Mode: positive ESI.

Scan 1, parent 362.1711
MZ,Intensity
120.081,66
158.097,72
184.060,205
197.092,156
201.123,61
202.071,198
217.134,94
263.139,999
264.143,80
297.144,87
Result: C18H24N3O5+; most likely C18H23N3O5 as [M+H]+. No structure assigned. (p = 0.97). RT = 175 s.
Peak assignments: 297.144 = C14H21N2O5+ (loss of C4H3N); 263.139 = C14H19N2O3+ (loss of C4H5NO2); 217.134 = C13H17N2O+; 202.071 = C8H12NO5+; 201.123 = C9H17N2O3+; 197.092 = C9H13N2O3+; 184.060 = C8H10NO4+; 158.097 = C11H12N+; 120.081 = C8H10N+

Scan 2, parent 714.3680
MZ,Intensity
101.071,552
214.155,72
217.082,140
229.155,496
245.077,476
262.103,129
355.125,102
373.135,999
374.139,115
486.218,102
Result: Unassigned. RT = 176 s

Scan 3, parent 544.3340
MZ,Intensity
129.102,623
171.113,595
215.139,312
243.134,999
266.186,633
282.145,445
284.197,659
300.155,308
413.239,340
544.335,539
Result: C25H46N5O8+; most likely C25H45N5O8 as [M+H]+. No structure assigned. (p = 0.97). RT = 182 s.
Peak assignments: 544.335 = precursor; 413.239 = C19H33N4O6+; 300.155 = C13H22N3O5+; 284.197 = C14H26N3O3+; 282.145 = C13H20N3O4+; 266.186 = C14H24N3O2+; 243.134 = C11H19N2O4+; 215.139 = C10H19N2O3+; 171.113 = C8H15N2O2+; 129.102 = C6H13N2O+

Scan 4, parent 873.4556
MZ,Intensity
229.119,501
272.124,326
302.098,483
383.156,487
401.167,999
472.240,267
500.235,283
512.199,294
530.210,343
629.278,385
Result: C38H65N8O15+; most likely C38H64N8O15 as [M+H]+. No structure assigned. (p = 0.95). RT = 198 s.
Peak assignments: 629.278 = C26H41N6O12+; 302.098 = C11H16N3O7+; 272.124 = C11H18N3O5+; 229.119 = C10H17N2O4+

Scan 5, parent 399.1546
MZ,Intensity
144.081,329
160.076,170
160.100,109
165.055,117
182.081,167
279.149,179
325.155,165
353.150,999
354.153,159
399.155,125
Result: C21H23N2O6+; most likely C21H22N2O6 as [M+H]+. No structure assigned. Class: Carboxylic acids and derivatives. (p = 0.87). RT = 202 s.
Peak assignments: 399.155 = precursor; 353.150 = C20H21N2O4+ (loss of CH2O2); 325.155 = C19H21N2O3+ (loss of C2H2O3); 279.149 = C18H19N2O+; 182.081 = C9H12NO3+; 165.055 = C9H9O3+; 160.100 = C10H12N2+•; 160.076 = C10H10NO+; 144.081 = C10H10N+

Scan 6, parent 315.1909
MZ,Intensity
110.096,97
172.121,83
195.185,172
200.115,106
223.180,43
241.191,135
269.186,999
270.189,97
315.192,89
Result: C15H27N2O5+; most likely C15H26N2O5 as [M+H]+. No structure assigned. (p = 0.91). RT = 212 s.
Peak assignments: 315.192 = precursor; 269.186 = C14H25N2O3+ (loss of CH2O2); 241.191 = C13H25N2O2+ (loss of C2H2O3); 223.180 = C13H23N2O+ (loss of C2H4O4); 195.185 = C12H23N2+; 110.096 = C7H12N+

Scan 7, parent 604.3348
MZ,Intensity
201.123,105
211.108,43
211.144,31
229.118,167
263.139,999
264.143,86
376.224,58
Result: C30H46N5O8+; most likely C30H45N5O8 as [M+H]+. No structure assigned. Class: Polypeptides. (p = 0.97). RT = 215 s.
Peak assignments: 376.224 = C20H30N3O4+; 263.139 = C14H19N2O3+; 229.118 = C10H17N2O4+; 211.108 = C10H15N2O3+; 201.123 = C9H17N2O3+
Structure candidates for C30H45N5O8 [M+H]+, most likely first: 0.14 CC(C)CC(NC(=O)C(NC(=O)C(N)CCC(=O)O)C(C)C)C(=O)N1CCCC1C(=O)NC(Cc1ccccc1)C(=O)O (in silico); 0.07 CCC(C)C(NC(=O)C(NC(=O)C(N)CCC(=O)O)C(C)C)C(=O)N1CCCC1C(=O)NC(Cc1ccccc1)C(=O)O (in silico); 0.79 something else

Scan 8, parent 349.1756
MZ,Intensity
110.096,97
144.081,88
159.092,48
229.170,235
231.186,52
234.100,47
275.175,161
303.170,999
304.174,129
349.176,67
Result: C18H25N2O5+; most likely C18H24N2O5 as [M+H]+. No structure assigned. Class: Carboxylic acids and derivatives. (p = 0.99). RT = 219 s.
Peak assignments: 349.176 = precursor; 303.170 = C17H23N2O3+ (loss of CH2O2); 275.175 = C16H23N2O2+ (loss of C2H2O3); 231.186 = C15H23N2+; 229.170 = C15H21N2+; 159.092 = C10H11N2+; 144.081 = C10H10N+; 110.096 = C7H12N+

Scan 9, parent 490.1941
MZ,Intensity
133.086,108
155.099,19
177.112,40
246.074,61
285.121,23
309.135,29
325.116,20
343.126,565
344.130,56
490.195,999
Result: C25H29N3NaO6+; most likely C25H29N3O6 as [M+Na]+. No structure assigned. Class: Carboxylic acids and derivatives. (p = 0.99). RT = 220 s.
Peak assignments: 490.195 = precursor; 343.126 = C16H20N2NaO5+; 309.135 = C16H21O6+; 285.121 = C14H18N2NaO3+; 246.074 = C11H13NNaO4+
Structure candidates for C25H29N3O6 [M+Na]+, most likely first: 0.11 CC(=O)NC(Cc1ccc(O)cc1)C(=O)N1CCCC1C(=O)NC(Cc1ccccc1)C(=O)O (in silico); 0.89 something else

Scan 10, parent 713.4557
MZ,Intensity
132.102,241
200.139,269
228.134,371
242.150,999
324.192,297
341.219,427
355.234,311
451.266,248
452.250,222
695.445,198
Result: C33H61N8O9+; most likely C33H60N8O9 as [M+H]+. No structure assigned. (p = 0.99). RT = 226 s.
Peak assignments: 695.445 = C33H59N8O8+ (loss of H2O); 452.250 = C21H34N5O6+; 324.192 = C16H26N3O4+; 242.150 = C11H20N3O3+; 228.134 = C10H18N3O3+; 200.139 = C9H18N3O2+; 132.102 = C6H14NO2+

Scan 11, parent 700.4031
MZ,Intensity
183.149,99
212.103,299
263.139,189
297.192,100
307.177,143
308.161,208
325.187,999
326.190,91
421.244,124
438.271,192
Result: C35H54N7O8+; most likely C35H53N7O8 as [M+H]+. No structure assigned. (p = 0.92). RT = 232 s.
Peak assignments: 438.271 = C21H36N5O5+; 421.244 = C21H33N4O5+; 308.161 = C15H22N3O4+; 297.192 = C14H25N4O3+; 263.139 = C14H19N2O3+; 212.103 = C9H14N3O3+; 183.149 = C10H19N2O+

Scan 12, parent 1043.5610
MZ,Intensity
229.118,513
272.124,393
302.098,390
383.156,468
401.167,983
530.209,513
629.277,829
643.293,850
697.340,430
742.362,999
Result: Not annotated. RT = 233 s

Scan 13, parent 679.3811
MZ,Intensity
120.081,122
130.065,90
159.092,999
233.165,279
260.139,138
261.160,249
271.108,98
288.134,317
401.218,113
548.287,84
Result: C36H51N6O7+; most likely C36H50N6O7 as [M+H]+. No structure assigned. (p = 0.99). RT = 269 s.
Peak assignments: 548.287 = C30H38N5O5+; 401.218 = C21H29N4O4+; 288.134 = C15H18N3O3+; 271.108 = C15H15N2O3+; 261.160 = C15H21N2O2+; 260.139 = C14H18N3O2+; 233.165 = C14H21N2O+; 159.092 = C10H11N2+; 130.065 = C9H8N+; 120.081 = C8H10N+

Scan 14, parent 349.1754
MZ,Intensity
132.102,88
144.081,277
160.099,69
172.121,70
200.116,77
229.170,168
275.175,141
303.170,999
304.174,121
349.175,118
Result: C18H25N2O5+; most likely C18H24N2O5 as [M+H]+. No structure assigned. Class: Carboxylic acids and derivatives. (p = 0.99). RT = 272 s.
Peak assignments: 349.175 = precursor; 303.170 = C17H23N2O3+ (loss of CH2O2); 275.175 = C16H23N2O2+ (loss of C2H2O3); 229.170 = C15H21N2+; 144.081 = C10H10N+; 132.102 = C6H14NO2+

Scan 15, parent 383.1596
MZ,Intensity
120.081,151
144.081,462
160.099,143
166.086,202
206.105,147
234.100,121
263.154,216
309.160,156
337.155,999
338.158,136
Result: C21H23N2O5+; most likely C21H22N2O5 as [M+H]+. No structure assigned. (p = 0.98). RT = 272 s.
Peak assignments: 337.155 = C20H21N2O3+ (loss of CH2O2); 309.160 = C19H21N2O2+ (loss of C2H2O3); 263.154 = C18H19N2+; 234.100 = C12H14N2O3+•; 206.105 = C11H14N2O2+•; 166.086 = C9H12NO2+; 160.099 = C10H12N2+•; 144.081 = C10H10N+; 120.081 = C8H10N+

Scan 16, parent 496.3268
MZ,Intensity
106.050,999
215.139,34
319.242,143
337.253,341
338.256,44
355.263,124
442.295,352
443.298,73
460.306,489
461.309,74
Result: C27H46NO7+; most likely C27H45NO7 as [M+H]+. No structure assigned. (p = 0.98). RT = 275 s.
Peak assignments: 460.306 = C27H42NO5+ (loss of 2 H2O); 442.295 = C27H40NO4+ (loss of 3 H2O); 355.263 = C24H35O2+; 337.253 = C24H33O+; 319.242 = C24H31+; 106.050 = C3H8NO3+

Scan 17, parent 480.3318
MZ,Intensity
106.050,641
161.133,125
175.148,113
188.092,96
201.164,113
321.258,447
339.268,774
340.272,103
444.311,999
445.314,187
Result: C27H46NO6+; most likely C27H45NO6 as [M+H]+. No structure assigned. (p = 0.98). RT = 292 s.
Peak assignments: 444.311 = C27H42NO4+ (loss of 2 H2O); 339.268 = C24H35O+; 321.258 = C24H33+; 201.164 = C15H21+; 188.092 = C8H14NO4+; 175.148 = C13H19+; 161.133 = C12H17+; 106.050 = C3H8NO3+

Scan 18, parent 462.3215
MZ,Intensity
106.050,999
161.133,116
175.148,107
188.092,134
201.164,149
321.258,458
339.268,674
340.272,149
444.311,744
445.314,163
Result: Composition C27H44NO5+; not identified further. (p = 1.00). RT = 292 s.
Peak assignments: 444.311 = C27H42NO4+ (loss of H2O); 339.268 = C24H35O+; 321.258 = C24H33+; 201.164 = C15H21+; 188.092 = C8H14NO4+; 175.148 = C13H19+; 161.133 = C12H17+; 106.050 = C3H8NO3+

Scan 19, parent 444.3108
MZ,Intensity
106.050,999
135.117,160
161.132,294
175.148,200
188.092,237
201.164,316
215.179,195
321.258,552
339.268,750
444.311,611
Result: Composition C27H42NO4+; not identified further. (p = 1.00) Possibly an in-source product of scan 17. RT = 293 s.
Peak assignments: 444.311 = precursor; 339.268 = C24H35O+; 321.258 = C24H33+; 215.179 = C16H23+; 201.164 = C15H21+; 188.092 = C8H14NO4+; 175.148 = C13H19+; 161.132 = C12H17+; 135.117 = C10H15+; 106.050 = C3H8NO3+

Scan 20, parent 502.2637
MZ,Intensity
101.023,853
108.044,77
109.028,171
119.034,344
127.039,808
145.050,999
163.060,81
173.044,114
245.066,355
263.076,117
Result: C24H40NO10+; most likely C24H36O10 as [M+NH4]+. No structure assigned. (p = 0.96). RT = 312 s.
Peak assignments: 263.076 = C10H15O8+; 245.066 = C10H13O7+; 173.044 = C7H9O5+; 163.060 = C6H11O5+; 145.050 = C6H9O4+; 127.039 = C6H7O3+; 119.034 = C4H7O4+; 109.028 = C6H5O2+; 101.023 = C4H5O3+

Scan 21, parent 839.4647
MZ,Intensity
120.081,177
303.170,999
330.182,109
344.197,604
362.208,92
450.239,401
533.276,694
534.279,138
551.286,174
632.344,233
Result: C42H63N8O10+; most likely C42H59N7O10 as [M+NH4]+. No structure assigned. (p = 0.99). RT = 318 s.
Peak assignments: 362.208 = C19H28N3O4+; 344.197 = C19H26N3O3+; 330.182 = C18H24N3O3+; 303.170 = C17H23N2O3+; 120.081 = C8H10N+
Structure candidates for C42H59N7O10 [M+NH4]+, most likely first: 0.20 Nobilamide A, CC=C(NC(=O)C(C)NC(=O)C(NC(=O)C(NC(=O)C(Cc1ccccc1)NC(=O)C(CC(C)C)NC(=O)C(Cc1ccccc1)NC(C)=O)C(C)O)C(C)C)C(=O)O; 0.80 something else

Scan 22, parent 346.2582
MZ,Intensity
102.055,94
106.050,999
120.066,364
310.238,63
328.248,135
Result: Formula C18H35NO5 ([M+H]+), rings plus double bonds: 2. No structure assigned. RT = 320 s.
Peak assignments: 328.248 = C18H34NO4+ (loss of H2O); 310.238 = C18H32NO3+ (loss of 2 H2O); 120.066 = C4H10NO3+; 106.050 = C3H8NO3+; 102.055 = C4H8NO2+

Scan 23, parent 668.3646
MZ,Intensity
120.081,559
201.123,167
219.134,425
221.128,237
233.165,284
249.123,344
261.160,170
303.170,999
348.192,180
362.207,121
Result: C35H50N5O8+; most likely C35H49N5O8 as [M+H]+. No structure assigned. Class: Carboxylic acids and derivatives. (p = 0.99). RT = 325 s.
Peak assignments: 362.207 = C19H28N3O4+; 348.192 = C18H26N3O4+; 303.170 = C17H23N2O3+; 261.160 = C15H21N2O2+; 249.123 = C13H17N2O3+; 233.165 = C14H21N2O+; 221.128 = C12H17N2O2+; 219.134 = C9H19N2O4+; 201.123 = C9H17N2O3+; 120.081 = C8H10N+
Structure candidates for C35H49N5O8 [M+H]+, most likely first: 0.16 CC(=O)NC(Cc1ccccc1)C(=O)NC(CC(C)C)C(=O)NC(Cc1ccccc1)C(=O)NC(C(=O)NC(C(=O)O)C(C)C)C(C)O (in silico); 0.84 something else

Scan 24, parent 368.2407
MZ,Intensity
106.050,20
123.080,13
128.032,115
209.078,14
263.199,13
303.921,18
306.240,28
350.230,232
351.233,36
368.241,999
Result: C18H35NNaO5+; most likely C18H35NO5 as [M+Na]+. No structure assigned. (p = 0.96). RT = 329 s.
Peak assignments: 368.241 = precursor; 350.230 = C18H33NNaO4+ (loss of H2O); 306.240 = C17H33NNaO2+ (loss of CH2O3); 263.199 = C15H28NaO2+; 209.078 = C9H14NaO4+; 128.032 = C3H7NNaO3+; 123.080 = C8H11O+; 106.050 = C3H8NO3+

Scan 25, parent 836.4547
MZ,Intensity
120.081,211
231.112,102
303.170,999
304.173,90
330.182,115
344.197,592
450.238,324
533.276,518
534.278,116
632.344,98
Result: C43H62N7O10+; most likely C43H61N7O10 as [M+H]+. No structure assigned. (p = 0.97). RT = 342 s.
Peak assignments: 450.238 = C26H32N3O4+; 344.197 = C19H26N3O3+; 330.182 = C18H24N3O3+; 303.170 = C17H23N2O3+; 231.112 = C13H15N2O2+; 120.081 = C8H10N+

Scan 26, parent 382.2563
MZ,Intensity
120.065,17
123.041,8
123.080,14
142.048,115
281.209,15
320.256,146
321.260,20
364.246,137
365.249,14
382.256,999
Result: C19H37NNaO5+; most likely C19H37NO5 as [M+Na]+. No structure assigned. Class: Carboxylic acids and derivatives. (p = 0.97). RT = 342 s.
Peak assignments: 382.256 = precursor; 364.246 = C19H35NNaO4+ (loss of H2O); 320.256 = C18H35NNaO2+ (loss of CH2O3); 281.209 = C15H30NaO3+; 142.048 = C4H9NNaO3+; 123.080 = C8H11O+; 123.041 = C5H8NaO2+; 120.065 = C4H10NO3+
Structure candidates for C19H37NO5 [M+Na]+, most likely first: 0.14 CCCCCCCCCCCCC(O)CC(=O)NC(C(=O)O)C(C)O (in silico); 0.86 something else

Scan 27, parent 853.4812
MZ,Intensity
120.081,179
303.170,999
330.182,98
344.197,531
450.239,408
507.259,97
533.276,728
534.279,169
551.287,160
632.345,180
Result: C43H65N8O10+; most likely C43H61N7O10 as [M+NH4]+. No structure assigned. (p = 0.99). RT = 343 s.
Peak assignments: 344.197 = C19H26N3O3+; 330.182 = C18H24N3O3+; 303.170 = C17H23N2O3+; 120.081 = C8H10N+

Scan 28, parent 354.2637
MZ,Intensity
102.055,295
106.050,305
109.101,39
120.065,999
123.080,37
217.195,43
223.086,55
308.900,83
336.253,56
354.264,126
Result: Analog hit: FA 17:1 amide of threonine | [M+H]+ | delta -16.0313 | -CH4. So [M+H]+ of C20H35NO4. The formula is firmer than the structure. RT = 350 s.
Peak assignments: 354.264 = precursor; 336.253 = C20H34NO3+ (loss of H2O); 217.195 = C16H25+; 120.065 = C4H10NO3+; 109.101 = C8H13+; 102.055 = C4H8NO2+

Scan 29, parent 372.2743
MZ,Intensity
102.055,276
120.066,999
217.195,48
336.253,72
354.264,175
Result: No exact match. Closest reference: Thr-C15:0, CCCCCCCCCCCCCCC(=O)NC(C(=O)O)C(C)O ([M+H]+ 344.2795), shifted by +27.9949 (+CO). So [M+H]+ of C20H37NO5. Treat the relationship as a lead only. RT = 351 s.
Peak assignments: 354.264 = C20H36NO4+ (loss of H2O); 336.253 = C20H34NO3+ (loss of 2 H2O); 120.066 = C4H10NO3+; 102.055 = C4H8NO2+

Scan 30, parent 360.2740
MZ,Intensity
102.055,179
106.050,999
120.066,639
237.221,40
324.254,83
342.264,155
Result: C19H38NO5+; most likely C19H37NO5 as [M+H]+. No structure assigned. Class: Carboxylic acids and derivatives. (p = 1.00). RT = 354 s.
Peak assignments: 342.264 = C19H36NO4+ (loss of H2O); 324.254 = C19H34NO3+ (loss of 2 H2O); 120.066 = C4H10NO3+; 106.050 = C3H8NO3+; 102.055 = C4H8NO2+

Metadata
Source: Bacillus sp. BK100
Instrument: Q Exactive
Preparation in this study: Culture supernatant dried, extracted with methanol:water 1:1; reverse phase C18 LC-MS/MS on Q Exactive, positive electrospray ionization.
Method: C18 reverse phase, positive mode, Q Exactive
Medium: R2A
Extract: methanol-water (1:1)
Strain: Bacillus sp. BK100
Material: culture supernatant
Dataset: Populus trees 153 microbial isolates
